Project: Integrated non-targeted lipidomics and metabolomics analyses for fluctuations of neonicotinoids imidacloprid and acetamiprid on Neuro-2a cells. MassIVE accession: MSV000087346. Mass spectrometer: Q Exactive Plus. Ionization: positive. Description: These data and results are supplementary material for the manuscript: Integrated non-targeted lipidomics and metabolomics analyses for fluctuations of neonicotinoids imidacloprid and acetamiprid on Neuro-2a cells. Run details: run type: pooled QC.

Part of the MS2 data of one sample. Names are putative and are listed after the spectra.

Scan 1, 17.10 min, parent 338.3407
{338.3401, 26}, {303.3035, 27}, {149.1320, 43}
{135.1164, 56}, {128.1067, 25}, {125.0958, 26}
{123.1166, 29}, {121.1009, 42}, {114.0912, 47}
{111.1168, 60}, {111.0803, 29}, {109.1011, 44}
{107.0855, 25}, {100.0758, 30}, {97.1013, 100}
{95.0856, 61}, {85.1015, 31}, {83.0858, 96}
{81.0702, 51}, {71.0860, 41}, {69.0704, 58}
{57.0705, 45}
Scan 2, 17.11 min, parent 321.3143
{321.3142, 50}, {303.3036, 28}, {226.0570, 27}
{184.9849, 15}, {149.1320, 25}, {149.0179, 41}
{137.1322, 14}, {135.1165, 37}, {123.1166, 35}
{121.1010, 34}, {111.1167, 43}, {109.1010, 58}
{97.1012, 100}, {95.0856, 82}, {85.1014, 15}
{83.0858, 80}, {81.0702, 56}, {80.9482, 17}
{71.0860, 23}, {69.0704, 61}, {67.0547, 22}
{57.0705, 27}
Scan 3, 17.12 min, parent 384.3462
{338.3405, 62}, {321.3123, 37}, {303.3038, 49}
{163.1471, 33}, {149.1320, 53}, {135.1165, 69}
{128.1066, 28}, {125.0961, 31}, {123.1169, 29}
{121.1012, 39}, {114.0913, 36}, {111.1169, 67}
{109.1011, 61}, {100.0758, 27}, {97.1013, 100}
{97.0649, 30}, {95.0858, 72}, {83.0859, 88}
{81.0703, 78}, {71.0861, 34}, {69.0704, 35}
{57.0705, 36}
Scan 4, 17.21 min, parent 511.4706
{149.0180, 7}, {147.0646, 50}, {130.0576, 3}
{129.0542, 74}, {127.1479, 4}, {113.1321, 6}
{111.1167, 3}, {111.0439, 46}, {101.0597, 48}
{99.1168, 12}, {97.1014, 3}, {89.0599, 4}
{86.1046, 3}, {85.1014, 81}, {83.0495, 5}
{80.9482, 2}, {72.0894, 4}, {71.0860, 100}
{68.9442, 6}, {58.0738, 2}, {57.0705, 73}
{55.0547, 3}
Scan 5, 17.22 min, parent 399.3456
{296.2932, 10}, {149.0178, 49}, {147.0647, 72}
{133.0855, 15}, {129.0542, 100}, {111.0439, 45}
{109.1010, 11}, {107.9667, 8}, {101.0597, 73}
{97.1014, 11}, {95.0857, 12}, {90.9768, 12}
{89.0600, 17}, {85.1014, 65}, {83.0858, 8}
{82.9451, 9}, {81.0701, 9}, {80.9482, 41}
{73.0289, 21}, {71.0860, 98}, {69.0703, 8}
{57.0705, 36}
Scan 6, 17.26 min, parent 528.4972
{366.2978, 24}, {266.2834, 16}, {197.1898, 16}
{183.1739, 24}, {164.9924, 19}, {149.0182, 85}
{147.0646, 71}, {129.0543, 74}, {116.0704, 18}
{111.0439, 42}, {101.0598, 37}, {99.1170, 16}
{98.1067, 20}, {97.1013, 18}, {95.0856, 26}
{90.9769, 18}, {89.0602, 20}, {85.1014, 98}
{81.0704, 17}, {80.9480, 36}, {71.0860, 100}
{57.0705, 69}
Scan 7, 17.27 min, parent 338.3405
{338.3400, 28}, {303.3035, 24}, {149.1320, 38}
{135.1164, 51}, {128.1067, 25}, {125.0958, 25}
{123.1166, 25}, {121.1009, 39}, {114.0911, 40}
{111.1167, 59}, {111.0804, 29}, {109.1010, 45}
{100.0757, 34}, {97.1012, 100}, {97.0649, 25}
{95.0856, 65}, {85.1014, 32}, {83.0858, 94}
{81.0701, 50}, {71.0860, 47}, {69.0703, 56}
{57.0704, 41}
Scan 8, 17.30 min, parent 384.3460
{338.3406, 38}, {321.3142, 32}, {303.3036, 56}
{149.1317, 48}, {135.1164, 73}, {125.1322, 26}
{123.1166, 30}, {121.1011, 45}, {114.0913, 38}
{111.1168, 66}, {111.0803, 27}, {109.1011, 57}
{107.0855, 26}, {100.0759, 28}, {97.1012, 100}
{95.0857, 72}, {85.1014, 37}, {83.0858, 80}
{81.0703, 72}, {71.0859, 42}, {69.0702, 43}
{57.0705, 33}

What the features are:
1 (338.3407): The ion is C22H44NO+. Class: Fatty Acyls.
Peak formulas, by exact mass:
m/z 57.0705 C4H9+
m/z 69.0704 C5H9+
m/z 71.0860 C5H11+
m/z 81.0702 C6H9+
m/z 83.0858 C6H11+
m/z 85.1015 C6H13+
m/z 95.0856 C7H11+
m/z 97.1013 C7H13+
m/z 100.0758 C5H10NO+
m/z 107.0855 C8H11+
m/z 109.1011 C8H13+
m/z 111.0803 C7H11O+
m/z 111.1168 C8H15+
m/z 114.0912 C6H12NO+
m/z 125.0958 C8H13O+
m/z 128.1067 C7H14NO+
m/z 135.1164 C10H15+
m/z 149.1320 C11H17+
m/z 303.3035 C22H39+
m/z 338.3401 C22H44NO+ (precursor)
2 (321.3143): The ion is C22H41O+. Class: Fatty Acyls.
Peak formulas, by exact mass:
m/z 57.0705 C4H9+
m/z 67.0547 C5H7+
m/z 69.0704 C5H9+
m/z 71.0860 C5H11+
m/z 81.0702 C6H9+
m/z 83.0858 C6H11+
m/z 85.1014 C6H13+
m/z 95.0856 C7H11+
m/z 97.1012 C7H13+
m/z 109.1010 C8H13+
m/z 111.1167 C8H15+
m/z 135.1165 C10H15+
m/z 137.1322 C10H17+
m/z 149.1320 C11H17+
m/z 303.3036 C22H39+
m/z 321.3142 C22H41O+ (precursor)
3 (384.3462): Likely formula C23H45NO3 ([M+H]+, ion C23H46NO3+).
Peak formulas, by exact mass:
m/z 57.0705 C4H9+
m/z 69.0704 C5H9+
m/z 71.0861 C5H11+
m/z 81.0703 C6H9+
m/z 83.0859 C6H11+
m/z 95.0858 C7H11+
m/z 97.0649 C6H9O+
m/z 97.1013 C7H13+
m/z 100.0758 C5H10NO+
m/z 109.1011 C8H13+
m/z 111.1169 C8H15+
m/z 114.0913 C6H12NO+
m/z 125.0961 C8H13O+
m/z 128.1066 C7H14NO+
m/z 135.1165 C10H15+
m/z 149.1320 C11H17+
m/z 303.3038 C22H39+
m/z 338.3405 C22H44NO+
4 (511.4706): The ion is C32H63O4+. Class: Fatty Acyls.
Peak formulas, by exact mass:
m/z 57.0705 C4H9+
m/z 71.0860 C5H11+
m/z 83.0495 C5H7O+
m/z 85.1014 C6H13+
m/z 99.1168 C7H15+
m/z 101.0597 C5H9O2+
m/z 111.0439 C6H7O2+
m/z 113.1321 C8H17+
m/z 129.0542 C6H9O3+
m/z 147.0646 C6H11O4+
5 (399.3456): Likely formula C24H46O4 ([M+H]+, ion C24H47O4+). Class: Fatty Acyls.
Peak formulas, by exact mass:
m/z 57.0705 C4H9+
m/z 69.0703 C5H9+
m/z 71.0860 C5H11+
m/z 73.0289 C3H5O2+
m/z 81.0701 C6H9+
m/z 83.0858 C6H11+
m/z 85.1014 C6H13+
m/z 95.0857 C7H11+
m/z 97.1014 C7H13+
m/z 101.0597 C5H9O2+
m/z 109.1010 C8H13+
m/z 111.0439 C6H7O2+
m/z 129.0542 C6H9O3+
m/z 147.0647 C6H11O4+
Structure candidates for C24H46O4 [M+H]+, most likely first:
0.17 bis(7-methyloctyl) hexanedioate, CC(C)CCCCCCOC(=O)CCCCC(=O)OCCCCCCC(C)C
0.05 6-(16-methylheptadecoxy)-6-oxohexanoic acid, CC(C)CCCCCCCCCCCCCCCOC(=O)CCCCC(=O)O
0.03 dinonyl hexanedioate, CCCCCCCCCOC(=O)CCCCC(=O)OCCCCCCCCC
0.03 6-octadecoxy-6-oxohexanoic acid, CCCCCCCCCCCCCCCCCCOC(=O)CCCCC(=O)O
0.72 something else
6 (528.4972): The ion is C32H66NO4+. This ion alone may not settle the call.
Peak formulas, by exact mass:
m/z 57.0705 C4H9+
m/z 71.0860 C5H11+
m/z 81.0704 C6H9+
m/z 85.1014 C6H13+
m/z 95.0856 C7H11+
m/z 97.1013 C7H13+
m/z 99.1170 C7H15+
m/z 101.0598 C5H9O2+
m/z 111.0439 C6H7O2+
m/z 129.0543 C6H9O3+
m/z 147.0646 C6H11O4+
m/z 183.1739 C12H23O+
m/z 197.1898 C13H25O+
m/z 266.2834 C18H36N+
7 (338.3405): The ion is C22H44NO+. Class: Fatty Acyls.
Peak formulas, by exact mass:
m/z 57.0704 C4H9+
m/z 69.0703 C5H9+
m/z 71.0860 C5H11+
m/z 81.0701 C6H9+
m/z 83.0858 C6H11+
m/z 85.1014 C6H13+
m/z 95.0856 C7H11+
m/z 97.0649 C6H9O+
m/z 97.1012 C7H13+
m/z 100.0757 C5H10NO+
m/z 109.1010 C8H13+
m/z 111.0804 C7H11O+
m/z 111.1167 C8H15+
m/z 114.0911 C6H12NO+
m/z 125.0958 C8H13O+
m/z 128.1067 C7H14NO+
m/z 135.1164 C10H15+
m/z 149.1320 C11H17+
m/z 303.3035 C22H39+
m/z 338.3400 C22H44NO+ (precursor)
8 (384.3460): Likely formula C23H45NO3 ([M+H]+, ion C23H46NO3+).
Peak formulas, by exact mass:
m/z 57.0705 C4H9+
m/z 69.0702 C5H9+
m/z 71.0859 C5H11+
m/z 81.0703 C6H9+
m/z 83.0858 C6H11+
m/z 85.1014 C6H13+
m/z 95.0857 C7H11+
m/z 97.1012 C7H13+
m/z 100.0759 C5H10NO+
m/z 107.0855 C8H11+
m/z 109.1011 C8H13+
m/z 111.0803 C7H11O+
m/z 111.1168 C8H15+
m/z 114.0913 C6H12NO+
m/z 125.1322 C9H17+
m/z 135.1164 C10H15+
m/z 149.1317 C11H17+
m/z 303.3036 C22H39+
m/z 321.3142 C22H41O+
m/z 338.3406 C22H44NO+
